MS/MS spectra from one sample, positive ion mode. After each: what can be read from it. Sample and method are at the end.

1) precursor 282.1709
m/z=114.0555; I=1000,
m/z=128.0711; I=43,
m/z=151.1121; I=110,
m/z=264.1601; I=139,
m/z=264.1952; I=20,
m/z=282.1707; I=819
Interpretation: Composition C15H24NO4+; not identified further. Observed at 3.0 min.
Annotated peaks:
- 114.0555 = C5H8NO2+
- 128.0711 = C6H10NO2+
- 151.1121 = C10H15O+
- 264.1601 = C15H22NO3+ (H2O lost)
- 282.1707 = C15H24NO4+ (precursor)

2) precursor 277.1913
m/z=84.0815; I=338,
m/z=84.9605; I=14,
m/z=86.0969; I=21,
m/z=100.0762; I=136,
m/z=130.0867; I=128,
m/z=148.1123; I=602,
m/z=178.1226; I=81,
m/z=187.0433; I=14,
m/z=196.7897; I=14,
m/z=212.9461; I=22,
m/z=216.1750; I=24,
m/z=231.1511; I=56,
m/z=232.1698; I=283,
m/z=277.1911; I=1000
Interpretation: Composition C16H25N2O2+; not identified further. Observed at 2.6 min.
Annotated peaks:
- 84.0815 = C5H10N+
- 100.0762 = C5H10NO+
- 130.0867 = C6H12NO2+
- 148.1123 = C10H14N+
- 178.1226 = C11H16NO+ (C5H9NO lost)
- 231.1511 = C14H19N2O+ (C2H6O lost)
- 232.1698 = C15H22NO+ (CH3NO lost)
- 277.1911 = C16H25N2O2+ (precursor)

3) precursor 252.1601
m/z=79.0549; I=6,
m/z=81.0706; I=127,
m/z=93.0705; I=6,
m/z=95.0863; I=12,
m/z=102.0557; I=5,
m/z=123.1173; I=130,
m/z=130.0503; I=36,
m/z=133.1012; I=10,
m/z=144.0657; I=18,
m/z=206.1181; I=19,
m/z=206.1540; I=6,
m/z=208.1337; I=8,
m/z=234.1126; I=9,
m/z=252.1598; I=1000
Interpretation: Composition C14H22NO3+; not identified further. Observed at 3.3 min.
Annotated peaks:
- 79.0549 = C6H7+
- 81.0706 = C6H9+
- 93.0705 = C7H9+
- 95.0863 = C7H11+
- 102.0557 = C4H8NO2+
- 123.1173 = C9H15+
- 130.0503 = C5H8NO3+
- 133.1012 = C10H13+
- 144.0657 = C6H10NO3+
- 206.1181 = C12H16NO2+ (C2H6O lost)
- 206.1540 = C13H20NO+ (CH2O2 lost)
- 208.1337 = C12H18NO2+ (C2H4O lost)
- 252.1598 = C14H22NO3+ (precursor)

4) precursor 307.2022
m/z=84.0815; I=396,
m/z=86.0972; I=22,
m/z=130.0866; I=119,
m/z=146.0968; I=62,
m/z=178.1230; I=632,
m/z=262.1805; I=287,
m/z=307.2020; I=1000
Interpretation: Tentative composition C17H27N2O3+. Observed at 1.7 min.
Annotated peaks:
- 84.0815 = C5H10N+
- 130.0866 = C6H12NO2+
- 146.0968 = C10H12N+
- 178.1230 = C11H16NO+
- 262.1805 = C16H24NO2+ (CH3NO lost)
- 307.2020 = C17H27N2O3+ (precursor)

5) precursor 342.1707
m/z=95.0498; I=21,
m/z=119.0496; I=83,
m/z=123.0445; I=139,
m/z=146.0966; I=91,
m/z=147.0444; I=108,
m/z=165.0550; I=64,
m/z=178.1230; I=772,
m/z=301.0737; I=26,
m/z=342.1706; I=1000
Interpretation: Composition C20H24NO4+; not identified further. Class: Carboxylic acids and derivatives. Observed at 3.2 min.
Annotated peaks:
- 119.0496 = C8H7O+
- 123.0445 = C7H7O2+
- 146.0966 = C10H12N+
- 147.0444 = C9H7O2+
- 165.0550 = C9H9O3+
- 178.1230 = C11H16NO+
- 342.1706 = C20H24NO4+ (precursor)

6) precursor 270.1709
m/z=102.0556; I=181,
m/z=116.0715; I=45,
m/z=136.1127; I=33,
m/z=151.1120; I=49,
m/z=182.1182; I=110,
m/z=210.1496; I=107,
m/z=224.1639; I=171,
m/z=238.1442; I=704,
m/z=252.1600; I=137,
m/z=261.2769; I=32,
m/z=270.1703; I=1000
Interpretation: Composition C14H24NO4+; not identified further. Observed at 2.6 min.
Annotated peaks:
- 102.0556 = C4H8NO2+
- 116.0715 = C5H10NO2+
- 136.1127 = C9H14N+
- 151.1120 = C10H15O+
- 182.1182 = C10H16NO2+ (C4H8O2 lost)
- 210.1496 = C12H20NO2+ (C2H4O2 lost)
- 238.1442 = C13H20NO3+ (CH4O lost)
- 252.1600 = C14H22NO3+ (H2O lost)
- 270.1703 = C14H24NO4+ (precursor)
Chance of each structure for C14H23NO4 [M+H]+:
- CCCCCC=CC=CCNC(CC(=O)O)C(=O)O 24%
- CC(C)=CCCC(C)=CCNC(CC(=O)O)C(=O)O 8%
- not listed 68%

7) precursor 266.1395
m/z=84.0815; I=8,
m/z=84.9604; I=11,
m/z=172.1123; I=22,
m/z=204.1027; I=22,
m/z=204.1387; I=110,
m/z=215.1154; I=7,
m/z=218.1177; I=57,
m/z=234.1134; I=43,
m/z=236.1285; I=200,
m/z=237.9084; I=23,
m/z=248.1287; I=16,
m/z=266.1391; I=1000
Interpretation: Tentative composition C14H20NO4+. Observed at 2.6 min.
Annotated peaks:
- 172.1123 = C12H14N+ (C2H6O4 lost)
- 204.1027 = C12H14NO2+ (C2H6O2 lost)
- 204.1387 = C13H18NO+ (CH2O3 lost)
- 218.1177 = C13H16NO2+ (CH4O2 lost)
- 234.1134 = C13H16NO3+ (CH4O lost)
- 236.1285 = C13H18NO3+ (CH2O lost)
- 248.1287 = C14H18NO3+ (H2O lost)
- 266.1391 = C14H20NO4+ (precursor)

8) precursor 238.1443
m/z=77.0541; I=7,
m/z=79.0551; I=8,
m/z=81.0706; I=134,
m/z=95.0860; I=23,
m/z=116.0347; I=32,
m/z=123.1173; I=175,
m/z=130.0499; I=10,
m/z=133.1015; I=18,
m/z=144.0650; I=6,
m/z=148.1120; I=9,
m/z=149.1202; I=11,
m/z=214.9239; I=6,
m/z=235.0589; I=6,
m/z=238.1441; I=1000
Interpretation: Composition C13H20NO3+; not identified further. Observed at 3.1 min.
Annotated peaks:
- 79.0551 = C6H7+
- 81.0706 = C6H9+
- 95.0860 = C7H11+
- 116.0347 = C4H6NO3+
- 123.1173 = C9H15+
- 130.0499 = C5H8NO3+
- 133.1015 = C10H13+
- 148.1120 = C10H14N+ (C3H6O3 lost)
- 238.1441 = C13H20NO3+ (precursor)

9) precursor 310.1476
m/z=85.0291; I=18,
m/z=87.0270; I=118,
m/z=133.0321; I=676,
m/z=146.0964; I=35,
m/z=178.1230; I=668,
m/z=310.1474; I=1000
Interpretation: Ion C16H24NO3S+, likely [M+H]+ of C16H23NO3S; structure open. Observed at 3.4 min.
Annotated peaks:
- 87.0270 = C4H7S+
- 133.0321 = C5H9O2S+
- 146.0964 = C10H12N+
- 178.1230 = C11H16NO+
- 310.1474 = C16H24NO3S+ (precursor)
Chance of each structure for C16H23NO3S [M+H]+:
- Cc1cc2c(n1C1CCCS(=O)(=O)C1)CC(C)(C)CC2=O 11%
- Cc1cc2c(n1C1(C)CCS(=O)(=O)C1)CC(C)(C)CC2=O 4%
- not listed 85%

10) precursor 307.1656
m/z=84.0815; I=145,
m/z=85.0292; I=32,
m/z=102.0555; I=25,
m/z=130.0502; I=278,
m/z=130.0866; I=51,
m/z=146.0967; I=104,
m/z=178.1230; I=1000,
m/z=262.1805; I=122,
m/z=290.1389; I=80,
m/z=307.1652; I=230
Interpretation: Ion C16H23N2O4+, likely [M+H]+ of C16H22N2O4; structure open. Class: Carboxylic acids and derivatives. Observed at 2.5 min.
Annotated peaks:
- 84.0815 = C5H10N+
- 130.0502 = C5H8NO3+
- 130.0866 = C6H12NO2+
- 146.0967 = C10H12N+
- 178.1230 = C11H16NO+
- 290.1389 = C16H20NO4+ (NH3 lost)
- 307.1652 = C16H23N2O4+ (precursor)

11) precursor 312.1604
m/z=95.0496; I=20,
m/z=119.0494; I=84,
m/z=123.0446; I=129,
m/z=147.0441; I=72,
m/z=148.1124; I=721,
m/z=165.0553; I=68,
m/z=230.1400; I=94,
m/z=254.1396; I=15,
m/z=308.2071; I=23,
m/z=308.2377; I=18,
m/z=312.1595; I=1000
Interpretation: Composition C19H22NO3+; not identified further. Observed at 3.2 min.
Annotated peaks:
- 119.0494 = C8H7O+
- 123.0446 = C7H7O2+
- 147.0441 = C9H7O2+
- 148.1124 = C10H14N+
- 165.0553 = C9H9O3+
- 312.1595 = C19H22NO3+ (precursor)

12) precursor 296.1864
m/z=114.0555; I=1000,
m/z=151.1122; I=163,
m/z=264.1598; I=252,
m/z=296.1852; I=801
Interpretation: Composition C16H26NO4+; not identified further. Observed at 3.6 min.
Annotated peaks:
- 114.0555 = C5H8NO2+
- 151.1122 = C10H15O+
- 264.1598 = C15H22NO3+ (CH4O lost)
- 296.1852 = C16H26NO4+ (precursor)

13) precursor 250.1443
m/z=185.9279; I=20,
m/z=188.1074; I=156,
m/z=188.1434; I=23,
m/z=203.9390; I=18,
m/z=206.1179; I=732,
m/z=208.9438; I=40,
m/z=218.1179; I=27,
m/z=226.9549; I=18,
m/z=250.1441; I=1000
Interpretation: Composition C14H20NO3+; not identified further. Observed at 2.8 min.
Annotated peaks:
- 188.1074 = C12H14NO+ (C2H6O2 lost)
- 206.1179 = C12H16NO2+ (C2H4O lost)
- 250.1441 = C14H20NO3+ (precursor)

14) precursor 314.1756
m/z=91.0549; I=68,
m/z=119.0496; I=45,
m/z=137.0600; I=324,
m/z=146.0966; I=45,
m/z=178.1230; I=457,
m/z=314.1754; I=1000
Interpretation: Composition C19H24NO3+; not identified further. Observed at 2.9 min.
Annotated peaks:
- 91.0549 = C7H7+
- 119.0496 = C8H7O+
- 137.0600 = C8H9O2+
- 146.0966 = C10H12N+
- 178.1230 = C11H16NO+
- 314.1754 = C19H24NO3+ (precursor)

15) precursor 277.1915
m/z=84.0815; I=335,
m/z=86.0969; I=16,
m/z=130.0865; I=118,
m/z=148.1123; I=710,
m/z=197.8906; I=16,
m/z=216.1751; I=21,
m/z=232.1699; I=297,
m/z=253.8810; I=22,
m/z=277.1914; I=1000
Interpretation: Composition C16H25N2O2+; not identified further. Observed at 1.5 min.
Annotated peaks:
- 84.0815 = C5H10N+
- 130.0865 = C6H12NO2+
- 148.1123 = C10H14N+
- 232.1699 = C15H22NO+ (CH3NO lost)
- 277.1914 = C16H25N2O2+ (precursor)

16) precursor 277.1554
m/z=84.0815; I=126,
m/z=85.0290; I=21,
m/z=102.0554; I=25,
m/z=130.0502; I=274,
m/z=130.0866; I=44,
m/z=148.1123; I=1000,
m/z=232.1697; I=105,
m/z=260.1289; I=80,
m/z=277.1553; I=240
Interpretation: Ion C15H21N2O3+, likely [M+H]+ of C15H20N2O3; structure open. Class: Carboxylic acids and derivatives. Observed at 2.3 min.
Annotated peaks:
- 84.0815 = C5H10N+
- 130.0502 = C5H8NO3+
- 130.0866 = C6H12NO2+
- 148.1123 = C10H14N+
- 260.1289 = C15H18NO3+ (NH3 lost)
- 277.1553 = C15H21N2O3+ (precursor)
Chance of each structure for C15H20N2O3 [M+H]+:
- NC(CCC(=O)Nc1cccc2c1CCCC2)C(=O)O (in silico) 13%
- NC(CCC(=O)Nc1ccc2c(c1)CCCC2)C(=O)O (in silico) 4%
- not listed 83%

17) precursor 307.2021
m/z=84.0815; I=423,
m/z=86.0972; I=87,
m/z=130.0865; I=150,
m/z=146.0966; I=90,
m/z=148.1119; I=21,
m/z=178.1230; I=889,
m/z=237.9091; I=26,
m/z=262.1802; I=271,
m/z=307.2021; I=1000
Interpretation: Tentative composition C17H27N2O3+. Observed at 1.3 min.
Annotated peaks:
- 84.0815 = C5H10N+
- 86.0972 = C5H12N+
- 130.0865 = C6H12NO2+
- 146.0966 = C10H12N+
- 178.1230 = C11H16NO+
- 307.2021 = C17H27N2O3+ (precursor)

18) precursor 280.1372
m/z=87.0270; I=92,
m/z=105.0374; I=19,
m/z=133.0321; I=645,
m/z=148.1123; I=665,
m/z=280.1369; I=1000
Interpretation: C15H22NO2S+ fits the precursor and fragments; [M+H]+ of C15H21NO2S. Structure not assigned. Observed at 3.4 min.
Annotated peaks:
- 87.0270 = C4H7S+
- 133.0321 = C5H9O2S+
- 148.1123 = C10H14N+
- 280.1369 = C15H22NO2S+ (precursor)

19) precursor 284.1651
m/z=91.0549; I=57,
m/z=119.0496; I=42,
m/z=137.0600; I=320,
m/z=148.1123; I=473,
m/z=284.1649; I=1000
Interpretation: Composition C18H22NO2+; not identified further. Observed at 2.9 min.
Annotated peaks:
- 91.0549 = C7H7+
- 119.0496 = C8H7O+
- 137.0600 = C8H9O2+
- 148.1123 = C10H14N+
- 284.1649 = C18H22NO2+ (precursor)

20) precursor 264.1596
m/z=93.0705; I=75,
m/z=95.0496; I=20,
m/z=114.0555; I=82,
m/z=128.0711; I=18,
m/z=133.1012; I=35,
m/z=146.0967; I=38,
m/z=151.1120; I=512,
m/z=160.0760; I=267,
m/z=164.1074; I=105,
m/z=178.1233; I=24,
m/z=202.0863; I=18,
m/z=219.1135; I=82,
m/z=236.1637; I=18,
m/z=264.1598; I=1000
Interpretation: Composition C15H22NO3+; not identified further. Observed at 2.9 min.
Annotated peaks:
- 93.0705 = C7H9+
- 114.0555 = C5H8NO2+
- 133.1012 = C10H13+
- 146.0967 = C10H12N+
- 151.1120 = C10H15O+
- 160.0760 = C10H10NO+
- 164.1074 = C10H14NO+
- 178.1233 = C11H16NO+ (C4H6O2 lost)
- 264.1598 = C15H22NO3+ (precursor)

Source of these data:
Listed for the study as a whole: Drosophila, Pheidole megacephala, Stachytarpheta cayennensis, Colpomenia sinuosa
MS platform: Q Exactive
Extract: methanol-water (4:1)
Method: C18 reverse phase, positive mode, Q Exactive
Latitude and longitude as deposited: 21.64 N, 158.06 W
Material: insect
Title: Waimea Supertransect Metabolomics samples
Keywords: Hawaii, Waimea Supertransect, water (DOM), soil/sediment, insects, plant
